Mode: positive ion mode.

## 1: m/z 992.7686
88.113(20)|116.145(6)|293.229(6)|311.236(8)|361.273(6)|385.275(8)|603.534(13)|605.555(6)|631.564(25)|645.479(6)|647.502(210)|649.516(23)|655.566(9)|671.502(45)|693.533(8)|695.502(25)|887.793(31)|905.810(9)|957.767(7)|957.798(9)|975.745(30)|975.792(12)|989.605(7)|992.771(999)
Level 3: TG 62:14 | C65H98O6 | [M+NH4]+. RT 9.8 min.
Peak formulas, by exact mass: m/z 603.534 C39H71O4+ | m/z 631.564 C41H75O4+ | m/z 647.502 C43H67O4+ | m/z 649.516 C43H69O4+ | m/z 655.566 C43H75O4+ | m/z 671.502 C45H67O4+ | m/z 695.502 C47H67O4+ | m/z 887.793 C63H101NO+• | m/z 975.745 C65H99O6+ loss of NH3 | m/z 992.771 C65H102NO6+ (precursor)

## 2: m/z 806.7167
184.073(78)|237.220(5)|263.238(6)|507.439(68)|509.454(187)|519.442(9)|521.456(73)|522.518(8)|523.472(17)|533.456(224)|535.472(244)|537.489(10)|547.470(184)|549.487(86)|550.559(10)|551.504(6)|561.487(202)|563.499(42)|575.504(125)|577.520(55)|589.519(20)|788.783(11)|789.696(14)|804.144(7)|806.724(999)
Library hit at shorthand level: TG 47:2 | C50H92O6 | [M+NH4]+. (triacylglycerol). RT 10.0 min.
Peak formulas, by exact mass: m/z 237.220 C16H29O+ | m/z 507.439 C32H59O4+ | m/z 509.454 C32H61O4+ | m/z 521.456 C33H61O4+ | m/z 533.456 C34H61O4+ | m/z 535.472 C34H63O4+ | m/z 547.470 C35H63O4+ | m/z 549.487 C35H65O4+ | m/z 561.487 C36H65O4+ | m/z 575.504 C37H67O4+ | m/z 589.519 C38H69O4+ | m/z 806.724 C50H96NO6+ (precursor)

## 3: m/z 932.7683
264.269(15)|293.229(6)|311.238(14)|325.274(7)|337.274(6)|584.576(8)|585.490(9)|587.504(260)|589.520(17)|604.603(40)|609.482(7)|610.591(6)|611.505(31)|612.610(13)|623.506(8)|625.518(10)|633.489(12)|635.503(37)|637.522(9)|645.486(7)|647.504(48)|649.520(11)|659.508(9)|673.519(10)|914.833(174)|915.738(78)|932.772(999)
Level 3: TG 57:9 | C60H98O6 | [M+NH4]+. RT 10.0 min.
Peak formulas, by exact mass: m/z 264.269 C18H34N+ | m/z 311.238 C22H31O+ | m/z 587.504 C38H67O4+ | m/z 589.520 C38H69O4+ | m/z 604.603 C40H78NO2+ | m/z 611.505 C40H67O4+ | m/z 612.610 C42H78NO+ | m/z 633.489 C42H65O4+ | m/z 635.503 C42H67O4+ | m/z 647.504 C43H67O4+ | m/z 649.520 C43H69O4+ | m/z 932.772 C60H102NO6+ (precursor)

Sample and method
Method: QTOF positive mode
Run type: pooled QC
Project: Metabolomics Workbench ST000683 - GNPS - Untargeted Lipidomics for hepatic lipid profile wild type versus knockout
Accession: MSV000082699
